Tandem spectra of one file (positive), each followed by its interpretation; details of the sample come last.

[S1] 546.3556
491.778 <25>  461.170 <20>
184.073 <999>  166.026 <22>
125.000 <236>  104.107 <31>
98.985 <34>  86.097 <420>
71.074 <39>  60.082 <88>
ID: lysophosphatidylcholine; LPC 20:3; C28H52NO7P; [M+H]+. CE 27.5.
Fragment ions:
- 184.073: C5H15NO4P+
- 125.000: C2H6O4P+
- 86.097: C5H12N+
- 60.082: C3H10N+

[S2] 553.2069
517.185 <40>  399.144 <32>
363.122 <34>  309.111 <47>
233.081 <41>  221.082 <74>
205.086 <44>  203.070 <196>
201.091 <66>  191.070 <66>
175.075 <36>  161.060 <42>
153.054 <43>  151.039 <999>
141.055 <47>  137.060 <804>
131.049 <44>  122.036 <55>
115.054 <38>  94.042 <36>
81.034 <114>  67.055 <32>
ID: C30H33O10+; most likely C30H32O10 as [M+H]+. No structure assigned. (p = 0.92). CE 27.5.
Fragment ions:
- 517.185: C30H29O8+
- 233.081: C13H13O4+
- 221.082: C12H13O4+
- 205.086: C12H13O3+
- 203.070: C12H11O3+
- 201.091: C13H13O2+
- 191.070: C11H11O3+
- 161.060: C10H9O2+
- 153.054: C8H9O3+
- 151.039: C8H7O3+
- 141.055: C7H9O3+
- 137.060: C8H9O2+
- 131.049: C9H7O+
- 81.034: C5H5O+

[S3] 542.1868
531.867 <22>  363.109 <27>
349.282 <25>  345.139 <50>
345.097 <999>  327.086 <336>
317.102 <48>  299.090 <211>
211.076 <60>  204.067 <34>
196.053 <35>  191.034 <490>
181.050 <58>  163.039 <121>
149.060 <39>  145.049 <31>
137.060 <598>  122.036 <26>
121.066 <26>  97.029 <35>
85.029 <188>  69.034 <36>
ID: C24H32NO13+; most likely C24H28O13 as [M+NH4]+. No structure assigned. (p = 0.98). CE 27.5.
Fragment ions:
- 345.139: C12H25O11+
- 345.097: C18H17O7+
- 317.102: C17H17O6+
- 211.076: C14H11O2+
- 191.034: C10H7O4+
- 181.050: C9H9O4+
- 163.039: C9H7O3+
- 137.060: C8H9O2+
- 85.029: C4H5O2+

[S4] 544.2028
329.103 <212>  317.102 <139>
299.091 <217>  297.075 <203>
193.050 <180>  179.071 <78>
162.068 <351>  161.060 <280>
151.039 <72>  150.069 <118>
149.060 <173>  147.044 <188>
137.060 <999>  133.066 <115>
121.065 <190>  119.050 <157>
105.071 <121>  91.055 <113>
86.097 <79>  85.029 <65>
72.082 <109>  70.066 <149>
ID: C24H34NO13+; most likely C24H30O13 as [M+NH4]+. No structure assigned. Likely class: Lignan glycosides. (p = 0.97). CE 27.5.
Fragment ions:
- 317.102: C17H17O6+
- 193.050: C10H9O4+
- 179.071: C10H11O3+
- 162.068: C10H10O2+•
- 161.060: C10H9O2+
- 151.039: C8H7O3+
- 150.069: C9H10O2+•
- 149.060: C9H9O2+
- 147.044: C9H7O2+
- 137.060: C8H9O2+
- 133.066: C9H9O+
- 121.065: C8H9O+
- 119.050: C8H7O+
- 105.071: C8H9+
- 91.055: C7H7+
- 85.029: C4H5O2+

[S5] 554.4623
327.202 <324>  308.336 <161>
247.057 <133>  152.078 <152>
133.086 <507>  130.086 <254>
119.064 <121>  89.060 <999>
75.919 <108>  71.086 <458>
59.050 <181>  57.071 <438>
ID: Composition C29H64NO8+; not identified further. (p = 0.99). CE 27.5.
Fragment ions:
- 327.202: C14H31O8+
- 71.086: C5H11+
- 59.050: C3H7O+
- 57.071: C4H9+

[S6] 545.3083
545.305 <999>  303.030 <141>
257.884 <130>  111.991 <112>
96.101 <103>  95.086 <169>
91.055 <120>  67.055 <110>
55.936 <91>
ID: Unknown. CE 27.5.

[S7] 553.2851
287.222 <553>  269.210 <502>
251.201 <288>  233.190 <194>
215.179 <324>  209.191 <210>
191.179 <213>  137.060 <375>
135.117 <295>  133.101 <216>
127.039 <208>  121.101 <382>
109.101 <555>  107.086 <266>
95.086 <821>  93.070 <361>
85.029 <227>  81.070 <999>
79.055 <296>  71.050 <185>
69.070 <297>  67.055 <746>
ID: C25H45O13+; most likely C25H44O13 as [M+H]+. No structure assigned. (p = 0.92). CE 27.5.
Fragment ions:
- 287.222: C16H31O4+
- 251.201: C16H27O2+
- 233.190: C16H25O+
- 215.179: C16H23+
- 209.191: C14H25O+
- 191.179: C14H23+
- 137.060: C8H9O2+
- 135.117: C10H15+
- 133.101: C10H13+
- 127.039: C6H7O3+
- 121.101: C9H13+
- 109.101: C8H13+
- 107.086: C8H11+
- 95.086: C7H11+
- 93.070: C7H9+
- 85.029: C4H5O2+
- 81.070: C6H9+
- 79.055: C6H7+
- 71.050: C4H7O+
- 69.070: C5H9+
- 67.055: C5H7+

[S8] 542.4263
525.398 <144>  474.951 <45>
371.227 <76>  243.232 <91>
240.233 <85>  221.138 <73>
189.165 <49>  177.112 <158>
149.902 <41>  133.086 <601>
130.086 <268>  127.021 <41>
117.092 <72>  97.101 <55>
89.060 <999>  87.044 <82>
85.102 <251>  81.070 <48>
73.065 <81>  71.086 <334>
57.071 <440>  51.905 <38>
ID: Composition C27H60NO9+; not identified further. Likely class: Organooxygen compounds. (p = 1.00). CE 27.5.
Fragment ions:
- 371.227: C16H35O9+
- 243.232: C15H31O2+
- 240.233: C15H30NO+
- 221.138: C10H21O5+
- 189.165: C14H21+
- 177.112: C8H17O4+
- 133.086: C6H13O3+
- 117.092: C6H13O2+
- 97.101: C7H13+
- 89.060: C4H9O2+
- 87.044: C4H7O2+
- 85.102: C6H13+
- 81.070: C6H9+
- 73.065: C4H9O+
- 71.086: C5H11+
- 57.071: C4H9+

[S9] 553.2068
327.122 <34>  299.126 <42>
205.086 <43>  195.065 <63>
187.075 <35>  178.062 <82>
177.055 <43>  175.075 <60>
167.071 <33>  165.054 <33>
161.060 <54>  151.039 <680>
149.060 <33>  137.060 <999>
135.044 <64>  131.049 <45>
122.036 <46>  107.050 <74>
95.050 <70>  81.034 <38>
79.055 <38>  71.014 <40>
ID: C30H33O10+; most likely C30H32O10 as [M+H]+. No structure assigned. (p = 0.93). CE 27.5.
Fragment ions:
- 205.086: C12H13O3+
- 195.065: C10H11O4+
- 177.055: C10H9O3+
- 175.075: C11H11O2+
- 161.060: C10H9O2+
- 151.039: C8H7O3+
- 137.060: C8H9O2+
- 135.044: C8H7O2+
- 131.049: C9H7O+
- 107.050: C7H7O+
- 95.050: C6H7O+
- 71.014: C3H3O2+

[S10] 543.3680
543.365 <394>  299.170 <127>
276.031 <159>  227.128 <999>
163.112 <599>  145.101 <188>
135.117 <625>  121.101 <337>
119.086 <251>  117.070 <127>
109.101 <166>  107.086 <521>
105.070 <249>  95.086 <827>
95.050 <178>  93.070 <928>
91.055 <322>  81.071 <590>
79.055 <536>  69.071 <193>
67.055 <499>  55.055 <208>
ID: Composition C33H51O6+; not identified further. (p = 0.94). CE 27.5.
Fragment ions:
- 543.365: C33H51O6+ precursor
- 227.128: C12H19O4+
- 163.112: C11H15O+
- 145.101: C11H13+
- 135.117: C10H15+
- 121.101: C9H13+
- 119.086: C9H11+
- 117.070: C9H9+
- 109.101: C8H13+
- 107.086: C8H11+
- 105.070: C8H9+
- 95.086: C7H11+
- 95.050: C6H7O+
- 93.070: C7H9+
- 91.055: C7H7+
- 81.071: C6H9+
- 79.055: C6H7+
- 69.071: C5H9+
- 67.055: C5H7+
- 55.055: C4H7+

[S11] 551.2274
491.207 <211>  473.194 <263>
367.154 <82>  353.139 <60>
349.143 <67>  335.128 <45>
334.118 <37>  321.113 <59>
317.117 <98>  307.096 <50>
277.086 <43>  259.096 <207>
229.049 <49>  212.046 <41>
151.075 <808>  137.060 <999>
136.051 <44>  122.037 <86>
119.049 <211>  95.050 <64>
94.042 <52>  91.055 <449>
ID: C31H35O9+; most likely C31H34O9 as [M+H]+. No structure assigned. (p = 0.91). CE 27.5.
Fragment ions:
- 491.207: C29H31O7+
- 367.154: C22H23O5+
- 353.139: C21H21O5+
- 349.143: C22H21O4+
- 335.128: C21H19O4+
- 321.113: C20H17O4+
- 317.117: C21H17O3+
- 307.096: C19H15O4+
- 277.086: C18H13O3+
- 229.049: C13H9O4+
- 151.075: C9H11O2+
- 137.060: C8H9O2+
- 119.049: C8H7O+
- 95.050: C6H7O+
- 91.055: C7H7+
Possible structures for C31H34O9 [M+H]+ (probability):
- 48% Lappaol b, COc1cc(C2Oc3c(OC)cc(CC4C(=O)OCC4Cc4ccc(OC)c(OC)c4)cc3C2CO)ccc1O
- 9% COc1cc(C2Oc3cc(CC4C(=O)OCC4Cc4ccc(OC)c(OC)c4)cc(OC)c3C2CO)ccc1O
- 43% something else

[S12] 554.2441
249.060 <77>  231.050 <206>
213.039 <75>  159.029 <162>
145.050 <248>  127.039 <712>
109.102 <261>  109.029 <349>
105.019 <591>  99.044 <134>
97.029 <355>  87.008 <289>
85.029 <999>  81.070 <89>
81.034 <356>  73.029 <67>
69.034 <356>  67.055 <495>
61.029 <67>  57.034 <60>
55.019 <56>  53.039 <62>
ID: C23H40NO14+; most likely C23H36O14 as [M+NH4]+. No structure assigned. (p = 0.98). CE 27.5.
Fragment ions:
- 249.060: C9H13O8+
- 231.050: C9H11O7+
- 213.039: C9H9O6+
- 159.029: C6H7O5+
- 145.050: C6H9O4+
- 127.039: C6H7O3+
- 109.102: C8H13+
- 109.029: C6H5O2+
- 105.019: C3H5O4+
- 99.044: C5H7O2+
- 97.029: C5H5O2+
- 87.008: C3H3O3+
- 85.029: C4H5O2+
- 81.070: C6H9+
- 81.034: C5H5O+
- 73.029: C3H5O2+
- 69.034: C4H5O+
- 67.055: C5H7+
- 61.029: C2H5O2+
- 57.034: C3H5O+
- 55.019: C3H3O+
- 53.039: C4H5+

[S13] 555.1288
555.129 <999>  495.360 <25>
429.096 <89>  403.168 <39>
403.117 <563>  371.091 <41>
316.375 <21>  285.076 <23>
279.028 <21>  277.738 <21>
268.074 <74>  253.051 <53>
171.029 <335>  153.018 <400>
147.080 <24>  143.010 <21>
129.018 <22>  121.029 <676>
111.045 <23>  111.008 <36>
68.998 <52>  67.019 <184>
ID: C31H23O10+; most likely C31H22O10 as [M+H]+. No structure assigned. Likely class: Flavonoids. (p = 0.95). CE 27.5.
Fragment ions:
- 555.129: C31H23O10+ precursor
- 429.096: C25H17O7+
- 403.117: C24H19O6+
- 371.091: C23H15O5+
- 268.074: C16H12O4+•
- 253.051: C15H9O4+
- 171.029: C7H7O5+
- 153.018: C7H5O4+
- 121.029: C7H5O2+
- 111.008: C5H3O3+
- 68.998: C3HO2+
- 67.019: C4H3O+

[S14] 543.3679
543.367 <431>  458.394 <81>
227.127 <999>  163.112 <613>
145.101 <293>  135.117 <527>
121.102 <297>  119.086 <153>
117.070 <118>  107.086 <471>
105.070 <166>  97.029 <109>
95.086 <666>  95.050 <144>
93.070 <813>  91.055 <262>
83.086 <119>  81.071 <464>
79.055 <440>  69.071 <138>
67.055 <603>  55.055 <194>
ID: Composition C33H51O6+; not identified further. (p = 0.94). CE 27.5.
Fragment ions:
- 543.367: C33H51O6+ precursor
- 227.127: C12H19O4+
- 163.112: C11H15O+
- 145.101: C11H13+
- 135.117: C10H15+
- 121.102: C9H13+
- 119.086: C9H11+
- 117.070: C9H9+
- 107.086: C8H11+
- 105.070: C8H9+
- 97.029: C5H5O2+
- 95.086: C7H11+
- 95.050: C6H7O+
- 93.070: C7H9+
- 91.055: C7H7+
- 83.086: C6H11+
- 81.071: C6H9+
- 79.055: C6H7+
- 69.071: C5H9+
- 67.055: C5H7+
- 55.055: C4H7+

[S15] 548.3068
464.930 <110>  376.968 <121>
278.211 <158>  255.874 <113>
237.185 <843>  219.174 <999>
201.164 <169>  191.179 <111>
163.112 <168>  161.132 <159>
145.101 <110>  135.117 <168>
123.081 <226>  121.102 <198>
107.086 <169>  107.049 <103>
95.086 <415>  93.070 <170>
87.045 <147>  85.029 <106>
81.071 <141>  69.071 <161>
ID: C26H46NO11+; most likely C26H42O11 as [M+NH4]+. No structure assigned. (p = 0.98). CE 27.5.
Fragment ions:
- 237.185: C15H25O2+
- 219.174: C15H23O+
- 201.164: C15H21+
- 191.179: C14H23+
- 163.112: C11H15O+
- 161.132: C12H17+
- 145.101: C11H13+
- 135.117: C10H15+
- 123.081: C8H11O+
- 121.102: C9H13+
- 107.086: C8H11+
- 107.049: C7H7O+
- 95.086: C7H11+
- 93.070: C7H9+
- 87.045: C4H7O2+
- 85.029: C4H5O2+
- 81.071: C6H9+
- 69.071: C5H9+

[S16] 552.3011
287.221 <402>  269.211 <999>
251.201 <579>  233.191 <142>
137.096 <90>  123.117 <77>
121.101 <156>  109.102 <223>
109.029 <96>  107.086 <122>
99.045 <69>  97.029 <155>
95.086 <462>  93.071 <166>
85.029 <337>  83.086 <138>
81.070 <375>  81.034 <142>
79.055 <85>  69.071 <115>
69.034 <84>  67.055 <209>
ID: C25H46NO12+; most likely C25H42O12 as [M+NH4]+. No structure assigned. (p = 0.99). CE 27.5.
Fragment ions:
- 287.221: C16H31O4+
- 269.211: C16H29O3+
- 251.201: C16H27O2+
- 233.191: C16H25O+
- 137.096: C9H13O+
- 123.117: C9H15+
- 121.101: C9H13+
- 109.102: C8H13+
- 109.029: C6H5O2+
- 107.086: C8H11+
- 99.045: C5H7O2+
- 97.029: C5H5O2+
- 95.086: C7H11+
- 93.071: C7H9+
- 85.029: C4H5O2+
- 83.086: C6H11+
- 81.070: C6H9+
- 81.034: C5H5O+
- 79.055: C6H7+
- 69.071: C5H9+
- 69.034: C4H5O+
- 67.055: C5H7+

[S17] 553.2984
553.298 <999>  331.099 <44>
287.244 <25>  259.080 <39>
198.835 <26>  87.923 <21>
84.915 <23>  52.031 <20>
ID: Not annotated. CE 27.5.

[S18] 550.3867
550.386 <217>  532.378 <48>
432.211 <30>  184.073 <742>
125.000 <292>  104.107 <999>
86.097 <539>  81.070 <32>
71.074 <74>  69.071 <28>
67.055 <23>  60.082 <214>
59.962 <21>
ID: Lipid: LPC 20:1 (C28H56NO7P, [M+H]+). CE 27.5.
Fragment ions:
- 550.386: C28H57NO7P+ precursor
- 532.378: C28H55NO6P+
- 184.073: C5H15NO4P+
- 125.000: C2H6O4P+
- 104.107: C5H14NO+
- 86.097: C5H12N+
- 60.082: C3H10N+

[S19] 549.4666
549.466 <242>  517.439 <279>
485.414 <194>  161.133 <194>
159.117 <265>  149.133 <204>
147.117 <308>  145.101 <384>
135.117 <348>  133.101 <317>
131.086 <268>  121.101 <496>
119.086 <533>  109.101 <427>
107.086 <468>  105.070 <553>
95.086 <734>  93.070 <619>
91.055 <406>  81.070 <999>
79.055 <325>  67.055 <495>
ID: Best ion formula, uncertain: C38H61O2+. (p = 0.86). CE 27.5.
Fragment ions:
- 549.466: C38H61O2+ precursor
- 485.414: C36H53+
- 161.133: C12H17+
- 159.117: C12H15+
- 149.133: C11H17+
- 147.117: C11H15+
- 145.101: C11H13+
- 135.117: C10H15+
- 133.101: C10H13+
- 131.086: C10H11+
- 121.101: C9H13+
- 119.086: C9H11+
- 109.101: C8H13+
- 107.086: C8H11+
- 105.070: C8H9+
- 95.086: C7H11+
- 93.070: C7H9+
- 91.055: C7H7+
- 81.070: C6H9+
- 79.055: C6H7+
- 67.055: C5H7+

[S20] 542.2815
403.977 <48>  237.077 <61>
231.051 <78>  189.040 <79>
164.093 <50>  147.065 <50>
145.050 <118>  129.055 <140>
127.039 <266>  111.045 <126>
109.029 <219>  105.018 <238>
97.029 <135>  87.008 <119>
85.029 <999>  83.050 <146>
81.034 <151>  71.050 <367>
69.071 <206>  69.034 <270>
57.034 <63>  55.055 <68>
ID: C23H44NO13+; most likely C23H40O13 as [M+NH4]+. No structure assigned. (p = 0.97). CE 27.5.
Fragment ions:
- 237.077: C12H13O5+
- 231.051: C9H11O7+
- 189.040: C7H9O6+
- 147.065: C6H11O4+
- 145.050: C6H9O4+
- 129.055: C6H9O3+
- 127.039: C6H7O3+
- 111.045: C6H7O2+
- 109.029: C6H5O2+
- 105.018: C3H5O4+
- 97.029: C5H5O2+
- 87.008: C3H3O3+
- 85.029: C4H5O2+
- 83.050: C5H7O+
- 81.034: C5H5O+
- 71.050: C4H7O+
- 69.071: C5H9+
- 69.034: C4H5O+
- 57.034: C3H5O+
- 55.055: C4H7+

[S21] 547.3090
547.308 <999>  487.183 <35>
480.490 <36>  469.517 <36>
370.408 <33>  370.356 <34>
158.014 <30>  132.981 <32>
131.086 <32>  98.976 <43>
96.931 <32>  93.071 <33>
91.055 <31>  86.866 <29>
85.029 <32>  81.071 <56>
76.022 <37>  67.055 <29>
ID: No annotation. CE 27.5.

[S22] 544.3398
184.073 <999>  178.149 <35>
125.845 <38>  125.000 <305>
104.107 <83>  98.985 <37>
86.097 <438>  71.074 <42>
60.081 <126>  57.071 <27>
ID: [M+H]+ of LPC 20:4, C28H50NO7P (rule-based lipid annotation). CE 27.5.
Fragment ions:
- 184.073: C5H15NO4P+
- 125.000: C2H6O4P+
- 104.107: C5H14NO+
- 86.097: C5H12N+
- 60.081: C3H10N+

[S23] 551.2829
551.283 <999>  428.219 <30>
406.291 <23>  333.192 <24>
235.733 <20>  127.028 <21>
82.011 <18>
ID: Unknown. CE 27.5.

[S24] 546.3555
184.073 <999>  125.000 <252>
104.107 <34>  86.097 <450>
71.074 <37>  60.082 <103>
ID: Lipid: LPC 20:3 (C28H52NO7P, [M+H]+). The chain is known only by its carbons and double bonds. CE 27.5.
Fragment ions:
- 184.073: C5H15NO4P+
- 125.000: C2H6O4P+
- 86.097: C5H12N+
- 60.082: C3H10N+

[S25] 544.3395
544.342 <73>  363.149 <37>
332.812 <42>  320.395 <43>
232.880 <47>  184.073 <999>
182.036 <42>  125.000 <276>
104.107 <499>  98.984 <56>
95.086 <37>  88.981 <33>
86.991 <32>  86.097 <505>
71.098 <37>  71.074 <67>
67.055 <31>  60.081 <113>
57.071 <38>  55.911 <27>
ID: [M+H]+ of LPC 20:4, C28H50NO7P (rule-based lipid annotation). CE 27.5.
Fragment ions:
- 544.342: C28H51NO7P+ precursor
- 184.073: C5H15NO4P+
- 125.000: C2H6O4P+
- 104.107: C5H14NO+
- 98.984: H4O4P+
- 86.097: C5H12N+
- 60.081: C3H10N+

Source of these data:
Study organism: Ginkgo biloba
Mass spectrometer: Q Exactive
Study: Reference metabolome of Ginkgo biloba, several tissues, redundant spectra removed
